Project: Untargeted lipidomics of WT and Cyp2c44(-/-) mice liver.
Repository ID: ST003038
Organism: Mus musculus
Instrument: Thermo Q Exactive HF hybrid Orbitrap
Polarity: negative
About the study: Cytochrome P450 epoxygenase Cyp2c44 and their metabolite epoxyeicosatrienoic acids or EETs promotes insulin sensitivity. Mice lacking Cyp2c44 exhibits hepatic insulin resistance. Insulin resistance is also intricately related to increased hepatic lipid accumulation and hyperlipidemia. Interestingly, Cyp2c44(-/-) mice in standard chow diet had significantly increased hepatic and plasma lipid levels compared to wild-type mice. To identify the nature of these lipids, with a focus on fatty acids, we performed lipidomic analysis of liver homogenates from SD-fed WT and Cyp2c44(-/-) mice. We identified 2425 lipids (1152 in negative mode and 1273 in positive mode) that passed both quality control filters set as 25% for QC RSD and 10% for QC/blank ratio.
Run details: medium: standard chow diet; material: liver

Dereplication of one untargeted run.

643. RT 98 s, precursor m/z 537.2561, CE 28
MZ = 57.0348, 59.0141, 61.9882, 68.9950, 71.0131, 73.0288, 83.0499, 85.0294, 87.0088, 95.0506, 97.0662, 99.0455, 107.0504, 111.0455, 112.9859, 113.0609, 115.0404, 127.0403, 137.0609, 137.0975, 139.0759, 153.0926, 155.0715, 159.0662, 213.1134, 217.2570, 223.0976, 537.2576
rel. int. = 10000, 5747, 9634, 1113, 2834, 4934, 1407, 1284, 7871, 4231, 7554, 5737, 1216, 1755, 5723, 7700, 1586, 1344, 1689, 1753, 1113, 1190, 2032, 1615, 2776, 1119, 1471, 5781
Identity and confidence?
Ion formula C24H41O13-; adduct and structure open. Confidence 0.93.
Assigned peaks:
- 57.0348 C3H5O-
- 59.0141 C2H3O2-
- 71.0131 C3H3O2-
- 73.0288 C3H5O2-
- 83.0499 C5H7O-
- 85.0294 C4H5O2-
- 87.0088 C3H3O3-
- 95.0506 C6H7O-
- 97.0662 C6H9O-
- 99.0455 C5H7O2-
- 107.0504 C7H7O-
- 111.0455 C6H7O2-
- 113.0609 C6H9O2-
- 115.0404 C5H7O3-
- 127.0403 C6H7O3-
- 137.0609 C8H9O2-
- 137.0975 C9H13O-
- 139.0759 C8H11O2-
- 153.0926 C9H13O2-
- 155.0715 C8H11O3-
- 159.0662 C7H11O4-
- 213.1134 C11H17O4-
- 223.0976 C12H15O4-
- 537.2576 C24H41O13- precursor

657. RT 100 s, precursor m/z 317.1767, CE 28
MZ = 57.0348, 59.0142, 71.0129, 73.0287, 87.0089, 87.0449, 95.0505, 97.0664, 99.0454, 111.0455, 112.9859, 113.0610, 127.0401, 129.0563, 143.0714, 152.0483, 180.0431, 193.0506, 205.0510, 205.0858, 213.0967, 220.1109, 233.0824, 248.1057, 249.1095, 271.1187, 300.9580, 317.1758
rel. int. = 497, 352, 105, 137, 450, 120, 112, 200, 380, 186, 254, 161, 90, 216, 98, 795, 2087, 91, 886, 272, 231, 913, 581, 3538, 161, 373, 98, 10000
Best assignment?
Ion C19H25O4-, likely [M-H]- of C19H26O4; structure open. Confidence 0.99.
Chance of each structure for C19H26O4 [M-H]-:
- Cohulupone, CC(C)=CCC1(CC=C(C)C)C(=O)C(=O)C(C(=O)C(C)C)C1=O, p=49%
- other, p=51%
Assigned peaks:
- 57.0348 C3H5O-
- 59.0142 C2H3O2-
- 87.0089 C3H3O3-
- 97.0664 C6H9O-
- 99.0454 C5H7O2-
- 111.0455 C6H7O2-
- 113.0610 C6H9O2-
- 129.0563 C6H9O3-
- 152.0483 C8H8O3-•
- 180.0431 C9H8O4-•
- 205.0510 C11H9O4-
- 220.1109 C13H16O3-•
- 233.0824 C13H13O4- (C6H12 lost)
- 248.1057 C14H16O4-•
- 317.1758 C19H25O4- precursor

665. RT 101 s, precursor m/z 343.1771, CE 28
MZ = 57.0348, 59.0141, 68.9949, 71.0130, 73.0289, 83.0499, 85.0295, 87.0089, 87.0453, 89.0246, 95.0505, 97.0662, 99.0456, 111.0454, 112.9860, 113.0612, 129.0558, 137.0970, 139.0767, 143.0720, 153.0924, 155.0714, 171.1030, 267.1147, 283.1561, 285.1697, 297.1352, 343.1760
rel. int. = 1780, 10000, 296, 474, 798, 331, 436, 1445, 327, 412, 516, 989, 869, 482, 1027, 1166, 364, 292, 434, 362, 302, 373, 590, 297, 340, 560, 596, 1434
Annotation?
Ion formula C17H27O7-; adduct and structure open. Another ion of the same compound would help confirm this. Confidence 0.96.
Assigned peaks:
- 57.0348 C3H5O-
- 59.0141 C2H3O2-
- 71.0130 C3H3O2-
- 73.0289 C3H5O2-
- 85.0295 C4H5O2-
- 87.0089 C3H3O3-
- 89.0246 C3H5O3-
- 95.0505 C6H7O-
- 97.0662 C6H9O-
- 99.0456 C5H7O2-
- 111.0454 C6H7O2-
- 113.0612 C6H9O2-
- 139.0767 C8H11O2-
- 171.1030 C9H15O3-
- 297.1352 C15H21O6- (C2H6O lost)
- 343.1760 C17H27O7- precursor

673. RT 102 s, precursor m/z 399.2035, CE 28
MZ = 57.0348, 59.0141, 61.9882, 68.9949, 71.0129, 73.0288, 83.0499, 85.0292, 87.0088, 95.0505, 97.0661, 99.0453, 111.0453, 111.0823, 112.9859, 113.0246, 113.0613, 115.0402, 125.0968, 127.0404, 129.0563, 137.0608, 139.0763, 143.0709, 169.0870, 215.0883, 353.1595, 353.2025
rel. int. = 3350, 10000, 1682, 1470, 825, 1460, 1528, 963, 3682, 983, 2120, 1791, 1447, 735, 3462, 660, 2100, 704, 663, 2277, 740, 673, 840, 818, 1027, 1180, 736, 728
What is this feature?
Ion formula C20H31O8-; adduct and structure open. Another ion of the same compound would help confirm this. Confidence 0.90.
Assigned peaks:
- 57.0348 C3H5O-
- 59.0141 C2H3O2-
- 73.0288 C3H5O2-
- 83.0499 C5H7O-
- 85.0292 C4H5O2-
- 87.0088 C3H3O3-
- 95.0505 C6H7O-
- 97.0661 C6H9O-
- 99.0453 C5H7O2-
- 111.0453 C6H7O2-
- 111.0823 C7H11O-
- 113.0246 C5H5O3-
- 113.0613 C6H9O2-
- 115.0402 C5H7O3-
- 125.0968 C8H13O-
- 127.0404 C6H7O3-
- 129.0563 C6H9O3-
- 137.0608 C8H9O2-
- 139.0763 C8H11O2-
- 143.0709 C7H11O3-
- 169.0870 C9H13O3-

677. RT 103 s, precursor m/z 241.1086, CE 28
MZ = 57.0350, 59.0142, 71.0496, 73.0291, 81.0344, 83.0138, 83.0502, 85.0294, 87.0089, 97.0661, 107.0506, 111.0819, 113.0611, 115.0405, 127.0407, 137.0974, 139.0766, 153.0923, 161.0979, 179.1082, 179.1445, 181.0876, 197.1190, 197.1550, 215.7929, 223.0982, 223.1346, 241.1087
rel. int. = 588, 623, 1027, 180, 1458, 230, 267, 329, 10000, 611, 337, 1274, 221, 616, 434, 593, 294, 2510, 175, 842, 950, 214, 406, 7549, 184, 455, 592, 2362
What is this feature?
Ion formula C12H17O5-; adduct and structure open. Confidence 0.99.
Assigned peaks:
- 57.0350 C3H5O-
- 59.0142 C2H3O2-
- 71.0496 C4H7O-
- 81.0344 C5H5O-
- 87.0089 C3H3O3-
- 97.0661 C6H9O-
- 111.0819 C7H11O-
- 115.0405 C5H7O3-
- 127.0407 C6H7O3-
- 137.0974 C9H13O-
- 153.0923 C9H13O2- (C3H4O3 lost)
- 179.1082 C11H15O2- (CH2O3 lost)
- 197.1190 C11H17O3- (CO2 lost)
- 223.0982 C12H15O4- (H2O lost)
- 241.1087 C12H17O5- precursor

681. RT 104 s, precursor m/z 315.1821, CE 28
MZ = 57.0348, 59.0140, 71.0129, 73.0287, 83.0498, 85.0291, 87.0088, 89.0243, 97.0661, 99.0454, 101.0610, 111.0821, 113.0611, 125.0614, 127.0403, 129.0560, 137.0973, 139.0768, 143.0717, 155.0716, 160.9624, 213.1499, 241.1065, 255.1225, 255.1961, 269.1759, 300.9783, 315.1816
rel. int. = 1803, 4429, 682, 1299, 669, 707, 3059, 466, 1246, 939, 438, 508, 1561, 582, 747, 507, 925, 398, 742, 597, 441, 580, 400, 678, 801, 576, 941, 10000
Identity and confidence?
Ion formula C16H27O6-; adduct and structure open. Confidence 0.96.
Assigned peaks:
- 57.0348 C3H5O-
- 59.0140 C2H3O2-
- 73.0287 C3H5O2-
- 83.0498 C5H7O-
- 85.0291 C4H5O2-
- 87.0088 C3H3O3-
- 89.0243 C3H5O3-
- 97.0661 C6H9O-
- 99.0454 C5H7O2-
- 101.0610 C5H9O2-
- 111.0821 C7H11O-
- 113.0611 C6H9O2-
- 125.0614 C7H9O2-
- 127.0403 C6H7O3-
- 129.0560 C6H9O3-
- 137.0973 C9H13O-
- 139.0768 C8H11O2-
- 143.0717 C7H11O3-
- 155.0716 C8H11O3-
- 213.1499 C12H21O3-
- 269.1759 C15H25O4- (CH2O2 lost)
- 315.1816 C16H27O6- precursor

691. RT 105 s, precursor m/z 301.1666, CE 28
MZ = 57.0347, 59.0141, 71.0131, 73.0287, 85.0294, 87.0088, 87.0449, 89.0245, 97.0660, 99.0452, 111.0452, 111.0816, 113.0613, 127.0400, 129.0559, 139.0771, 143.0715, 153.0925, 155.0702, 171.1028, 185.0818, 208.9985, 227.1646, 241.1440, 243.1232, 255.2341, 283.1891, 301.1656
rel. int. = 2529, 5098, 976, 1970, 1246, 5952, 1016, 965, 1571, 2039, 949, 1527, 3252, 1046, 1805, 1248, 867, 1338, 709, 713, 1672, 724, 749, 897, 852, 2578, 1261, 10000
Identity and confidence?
Ion formula C15H25O6-; adduct and structure open. Confidence 0.99.
Assigned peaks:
- 57.0347 C3H5O-
- 59.0141 C2H3O2-
- 71.0131 C3H3O2-
- 73.0287 C3H5O2-
- 85.0294 C4H5O2-
- 87.0088 C3H3O3-
- 87.0449 C4H7O2-
- 89.0245 C3H5O3-
- 97.0660 C6H9O-
- 99.0452 C5H7O2-
- 111.0452 C6H7O2-
- 111.0816 C7H11O-
- 113.0613 C6H9O2-
- 127.0400 C6H7O3-
- 129.0559 C6H9O3-
- 139.0771 C8H11O2-
- 143.0715 C7H11O3-
- 153.0925 C9H13O2-
- 171.1028 C9H15O3-
- 185.0818 C9H13O4-
- 227.1646 C13H23O3- (C2H2O3 lost)
- 241.1440 C13H21O4- (C2H4O2 lost)
- 243.1232 C12H19O5- (C3H6O lost)
- 301.1656 C15H25O6- precursor

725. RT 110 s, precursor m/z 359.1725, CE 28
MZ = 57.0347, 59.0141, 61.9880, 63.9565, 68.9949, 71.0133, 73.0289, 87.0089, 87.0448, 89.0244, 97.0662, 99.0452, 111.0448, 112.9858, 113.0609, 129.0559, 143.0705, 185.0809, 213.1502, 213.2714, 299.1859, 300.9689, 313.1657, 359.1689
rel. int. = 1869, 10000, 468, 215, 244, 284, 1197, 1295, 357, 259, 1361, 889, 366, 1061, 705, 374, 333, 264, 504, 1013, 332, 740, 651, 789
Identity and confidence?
Ion formula C17H27O8-; adduct and structure open. Confidence 0.99.
Assigned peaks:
- 57.0347 C3H5O-
- 59.0141 C2H3O2-
- 73.0289 C3H5O2-
- 87.0089 C3H3O3-
- 97.0662 C6H9O-
- 99.0452 C5H7O2-
- 113.0609 C6H9O2-
- 213.1502 C12H21O3-
- 313.1657 C16H25O6- (CH2O2 lost)
- 359.1689 C17H27O8- precursor

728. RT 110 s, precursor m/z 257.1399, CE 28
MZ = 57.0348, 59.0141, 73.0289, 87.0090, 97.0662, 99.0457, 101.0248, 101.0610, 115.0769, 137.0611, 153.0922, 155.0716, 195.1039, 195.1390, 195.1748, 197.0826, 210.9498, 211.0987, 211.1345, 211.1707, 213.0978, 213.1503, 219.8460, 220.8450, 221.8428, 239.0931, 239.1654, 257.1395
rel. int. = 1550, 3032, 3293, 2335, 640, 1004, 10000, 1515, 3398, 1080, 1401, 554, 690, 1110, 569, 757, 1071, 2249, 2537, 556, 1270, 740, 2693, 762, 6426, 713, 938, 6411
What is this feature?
Ion formula C13H21O5-; adduct and structure open. Confidence 0.99.
Assigned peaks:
- 57.0348 C3H5O-
- 59.0141 C2H3O2-
- 73.0289 C3H5O2-
- 87.0090 C3H3O3-
- 97.0662 C6H9O-
- 99.0457 C5H7O2-
- 101.0248 C4H5O3-
- 101.0610 C5H9O2-
- 115.0769 C6H11O2-
- 137.0611 C8H9O2-
- 153.0922 C9H13O2-
- 155.0716 C8H11O3-
- 195.1039 C11H15O3- (C2H6O2 lost)
- 195.1390 C12H19O2- (CH2O3 lost)
- 197.0826 C10H13O4- (C3H8O lost)
- 211.0987 C11H15O4- (C2H6O lost)
- 211.1345 C12H19O3- (CH2O2 lost)
- 213.1503 C12H21O3- (CO2 lost)
- 257.1395 C13H21O5- precursor

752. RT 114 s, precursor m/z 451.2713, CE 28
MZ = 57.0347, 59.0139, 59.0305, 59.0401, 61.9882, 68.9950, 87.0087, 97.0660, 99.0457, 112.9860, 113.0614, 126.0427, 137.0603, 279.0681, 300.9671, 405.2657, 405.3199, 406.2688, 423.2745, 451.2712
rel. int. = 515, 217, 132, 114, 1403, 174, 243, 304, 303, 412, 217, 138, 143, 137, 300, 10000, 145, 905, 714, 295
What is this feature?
Ion formula C25H39O7-; adduct and structure open. Class: Steroids and steroid derivatives. Confidence 1.00.
Assigned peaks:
- 57.0347 C3H5O-
- 405.2657 C24H37O5- (CH2O2 lost)
- 423.2745 C24H39O6- (CO lost)
- 451.2712 C25H39O7- precursor

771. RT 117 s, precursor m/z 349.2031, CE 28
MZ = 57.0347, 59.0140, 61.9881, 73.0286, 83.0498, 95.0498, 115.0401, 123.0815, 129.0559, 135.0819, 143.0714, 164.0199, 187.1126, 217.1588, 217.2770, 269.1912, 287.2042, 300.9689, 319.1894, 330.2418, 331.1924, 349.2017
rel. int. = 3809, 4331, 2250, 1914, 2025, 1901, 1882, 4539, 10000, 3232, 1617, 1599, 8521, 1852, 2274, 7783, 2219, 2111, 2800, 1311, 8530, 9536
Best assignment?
Ion formula C20H29O5-; adduct and structure open. Confidence 0.94.
Assigned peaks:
- 57.0347 C3H5O-
- 59.0140 C2H3O2-
- 83.0498 C5H7O-
- 95.0498 C6H7O-
- 115.0401 C5H7O3-
- 123.0815 C8H11O-
- 129.0559 C6H9O3-
- 135.0819 C9H11O-
- 143.0714 C7H11O3-
- 187.1126 C13H15O-
- 269.1912 C19H25O- (CH4O4 lost)
- 331.1924 C20H27O4- (H2O lost)
- 349.2017 C20H29O5- precursor

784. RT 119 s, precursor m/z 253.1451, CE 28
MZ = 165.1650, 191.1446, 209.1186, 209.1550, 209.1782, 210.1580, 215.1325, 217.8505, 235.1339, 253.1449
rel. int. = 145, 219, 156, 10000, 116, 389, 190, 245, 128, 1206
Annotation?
Ion formula C14H21O4-; adduct and structure open. Confidence 1.00.
Assigned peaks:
- 209.1550 C13H21O2- (CO2 lost)
- 253.1449 C14H21O4- precursor

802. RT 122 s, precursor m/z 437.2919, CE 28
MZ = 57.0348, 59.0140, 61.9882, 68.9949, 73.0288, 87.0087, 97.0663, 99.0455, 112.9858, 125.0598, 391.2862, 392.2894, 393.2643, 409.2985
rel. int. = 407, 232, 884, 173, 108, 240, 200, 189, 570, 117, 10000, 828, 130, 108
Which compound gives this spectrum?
Ion formula C25H41O6-; adduct and structure open. Confidence 0.96.
Assigned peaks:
- 57.0348 C3H5O-
- 391.2862 C24H39O4- (CH2O2 lost)

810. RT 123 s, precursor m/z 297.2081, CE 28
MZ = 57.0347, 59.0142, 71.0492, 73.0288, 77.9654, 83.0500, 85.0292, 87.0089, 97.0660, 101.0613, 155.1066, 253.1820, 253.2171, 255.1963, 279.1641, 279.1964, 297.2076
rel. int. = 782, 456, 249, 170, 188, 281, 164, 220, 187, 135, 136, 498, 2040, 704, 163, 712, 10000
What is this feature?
Ion formula C17H29O4-; adduct and structure open. Confidence 0.98.
Assigned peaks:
- 57.0347 C3H5O-
- 59.0142 C2H3O2-
- 73.0288 C3H5O2-
- 83.0500 C5H7O-
- 85.0292 C4H5O2-
- 87.0089 C3H3O3-
- 97.0660 C6H9O-
- 101.0613 C5H9O2-
- 253.1820 C15H25O3- (C2H4O lost)
- 253.2171 C16H29O2- (CO2 lost)
- 255.1963 C15H27O3- (C2H2O lost)
- 279.1964 C17H27O3- (H2O lost)
- 297.2076 C17H29O4- precursor

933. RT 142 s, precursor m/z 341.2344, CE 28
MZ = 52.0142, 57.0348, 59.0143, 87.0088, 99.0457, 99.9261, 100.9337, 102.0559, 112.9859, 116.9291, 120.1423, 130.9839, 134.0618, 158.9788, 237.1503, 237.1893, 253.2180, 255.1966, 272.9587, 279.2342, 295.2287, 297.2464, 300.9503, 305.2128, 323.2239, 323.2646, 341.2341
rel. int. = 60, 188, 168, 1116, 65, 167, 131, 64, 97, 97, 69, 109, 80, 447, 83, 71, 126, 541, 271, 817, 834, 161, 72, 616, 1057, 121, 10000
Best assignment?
Ion formula probably C19H33O5-. Confidence 0.83.
Assigned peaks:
- 57.0348 C3H5O-
- 59.0143 C2H3O2-
- 87.0088 C3H3O3-
- 99.0457 C5H7O2-
- 237.1503 C14H21O3-
- 253.2180 C16H29O2- (C3H4O3 lost)
- 255.1966 C15H27O3- (C4H6O2 lost)
- 279.2342 C18H31O2- (CH2O3 lost)
- 295.2287 C18H31O3- (CH2O2 lost)
- 305.2128 C19H29O3- (2 H2O lost)
- 323.2239 C19H31O4- (H2O lost)
- 341.2341 C19H33O5- precursor

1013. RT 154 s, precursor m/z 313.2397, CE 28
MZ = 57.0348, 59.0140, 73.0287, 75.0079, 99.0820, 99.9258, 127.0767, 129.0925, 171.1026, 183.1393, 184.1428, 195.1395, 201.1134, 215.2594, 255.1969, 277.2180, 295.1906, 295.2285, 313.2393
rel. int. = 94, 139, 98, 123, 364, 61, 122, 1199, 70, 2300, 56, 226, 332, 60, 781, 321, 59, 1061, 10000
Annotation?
C18H34O4, [M-H]-: FA 18:1;O2 or an isomer (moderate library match). The places of the oxygens and of any double bond are not determined.
Assigned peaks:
- 99.0820 C6H11O-
- 127.0767 C7H11O2-
- 129.0925 C7H13O2-
- 183.1393 C11H19O2-
- 195.1395 C12H19O2-
- 277.2180 C18H29O2- (2 H2O lost)
- 295.2285 C18H31O3- (H2O lost)
- 313.2393 C18H33O4- precursor

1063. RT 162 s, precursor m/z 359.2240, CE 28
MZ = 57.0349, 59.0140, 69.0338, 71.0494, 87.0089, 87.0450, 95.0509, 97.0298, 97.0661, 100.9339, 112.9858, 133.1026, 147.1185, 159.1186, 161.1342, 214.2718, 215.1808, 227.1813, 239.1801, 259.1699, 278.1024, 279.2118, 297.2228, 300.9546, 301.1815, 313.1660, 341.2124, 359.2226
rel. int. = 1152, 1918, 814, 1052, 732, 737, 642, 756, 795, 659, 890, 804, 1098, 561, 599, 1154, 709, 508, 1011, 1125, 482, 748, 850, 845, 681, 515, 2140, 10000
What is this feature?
Ion C22H31O4-, likely [M-H]- of C22H32O4; structure open. Confidence 0.94.
Assigned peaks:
- 57.0349 C3H5O-
- 59.0140 C2H3O2-
- 69.0338 C4H5O-
- 71.0494 C4H7O-
- 87.0089 C3H3O3-
- 87.0450 C4H7O2-
- 95.0509 C6H7O-
- 97.0298 C5H5O2-
- 97.0661 C6H9O-
- 133.1026 C10H13-
- 147.1185 C11H15-
- 159.1186 C12H15-
- 161.1342 C12H17-
- 215.1808 C16H23-
- 227.1813 C17H23-
- 239.1801 C18H23-
- 259.1699 C17H23O2-
- 279.2118 C21H27- (CH4O4 lost)
- 297.2228 C21H29O- (CH2O3 lost)
- 301.1815 C19H25O3- (C3H6O lost)
- 341.2124 C22H29O3- (H2O lost)
- 359.2226 C22H31O4- precursor

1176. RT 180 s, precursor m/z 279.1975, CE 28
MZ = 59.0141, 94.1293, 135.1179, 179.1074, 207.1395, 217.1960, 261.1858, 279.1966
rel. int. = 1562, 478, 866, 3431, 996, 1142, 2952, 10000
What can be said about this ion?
Lipid FA 17:3;O (C17H28O3, [M-H]-), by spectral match. Only the carbons, unsaturation and extra oxygens of the chain are known. Belongs to fatty acid.
Assigned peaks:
- 59.0141 C2H3O2-
- 135.1179 C10H15-
- 179.1074 C11H15O2-
- 217.1960 C16H25- (CH2O3 lost)
- 261.1858 C17H25O2- (H2O lost)
- 279.1966 C17H27O3- precursor

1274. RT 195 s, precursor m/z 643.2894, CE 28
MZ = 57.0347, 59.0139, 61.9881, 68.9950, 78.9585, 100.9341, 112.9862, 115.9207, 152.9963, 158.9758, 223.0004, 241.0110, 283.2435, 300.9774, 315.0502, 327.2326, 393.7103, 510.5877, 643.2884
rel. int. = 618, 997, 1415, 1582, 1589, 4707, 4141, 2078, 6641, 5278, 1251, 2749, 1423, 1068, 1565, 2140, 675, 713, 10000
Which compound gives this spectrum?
LPI 22:6, C31H49O12P, [M-H]-; lysophosphatidylinositol by its class-specific fragments. Double-bond position and branching are not determined.
Assigned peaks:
- 57.0347 C3H5O-
- 59.0139 C2H3O2-
- 78.9585 O3P-
- 152.9963 C3H6O5P-
- 283.2435 C21H31-
- 327.2326 C22H31O2-
- 643.2884 C31H48O12P- precursor

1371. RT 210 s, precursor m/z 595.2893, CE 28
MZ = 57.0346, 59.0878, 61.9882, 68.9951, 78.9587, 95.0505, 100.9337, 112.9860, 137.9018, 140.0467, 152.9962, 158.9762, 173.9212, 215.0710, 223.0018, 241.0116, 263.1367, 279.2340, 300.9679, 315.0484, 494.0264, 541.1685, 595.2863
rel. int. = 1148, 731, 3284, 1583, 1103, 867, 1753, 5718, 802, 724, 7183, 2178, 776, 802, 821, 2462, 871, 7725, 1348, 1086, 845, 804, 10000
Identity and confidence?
Fragments are those of a lysophosphatidylinositol. Mass fits LPI 18:2, C27H49O12P, as [M-H]-.
Assigned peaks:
- 57.0346 C3H5O-
- 78.9587 O3P-
- 95.0505 C6H7O-
- 152.9962 C3H6O5P-
- 215.0710 C13H11O3-
- 223.0018 C6H8O7P-
- 241.0116 C6H10O8P-
- 279.2340 C18H31O2-
- 315.0484 C9H16O10P-
- 595.2863 C27H48O12P- precursor

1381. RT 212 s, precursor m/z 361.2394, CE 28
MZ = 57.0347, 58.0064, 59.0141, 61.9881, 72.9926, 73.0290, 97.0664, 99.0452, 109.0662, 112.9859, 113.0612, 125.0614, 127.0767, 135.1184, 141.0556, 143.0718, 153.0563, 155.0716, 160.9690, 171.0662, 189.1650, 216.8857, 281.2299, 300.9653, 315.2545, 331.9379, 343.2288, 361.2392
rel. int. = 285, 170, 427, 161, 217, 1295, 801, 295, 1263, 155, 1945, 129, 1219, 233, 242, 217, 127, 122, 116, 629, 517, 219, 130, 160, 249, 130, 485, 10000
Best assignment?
Ion formula C22H33O4-; adduct and structure open. Confidence 0.99.
Assigned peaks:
- 57.0347 C3H5O-
- 59.0141 C2H3O2-
- 72.9926 C2HO3-
- 73.0290 C3H5O2-
- 97.0664 C6H9O-
- 99.0452 C5H7O2-
- 109.0662 C7H9O-
- 113.0612 C6H9O2-
- 125.0614 C7H9O2-
- 127.0767 C7H11O2-
- 135.1184 C10H15-
- 141.0556 C7H9O3-
- 143.0718 C7H11O3-
- 153.0563 C8H9O3-
- 155.0716 C8H11O3-
- 171.0662 C8H11O4-
- 189.1650 C14H21-
- 343.2288 C22H31O3- (H2O lost)
- 361.2392 C22H33O4- precursor

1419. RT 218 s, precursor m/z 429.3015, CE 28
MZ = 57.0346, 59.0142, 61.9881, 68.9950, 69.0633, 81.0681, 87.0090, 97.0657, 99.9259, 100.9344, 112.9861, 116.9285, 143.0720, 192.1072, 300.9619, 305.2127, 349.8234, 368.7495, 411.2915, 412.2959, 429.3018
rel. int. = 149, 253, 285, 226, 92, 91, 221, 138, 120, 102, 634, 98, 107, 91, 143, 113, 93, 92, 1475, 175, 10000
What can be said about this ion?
Ion formula C27H41O4-; adduct and structure open. Confidence 1.00.
Assigned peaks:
- 57.0346 C3H5O-
- 59.0142 C2H3O2-
- 87.0090 C3H3O3-
- 97.0657 C6H9O-
- 143.0720 C7H11O3-
- 305.2127 C19H29O3-
- 411.2915 C27H39O3- (H2O lost)
- 429.3018 C27H41O4- precursor
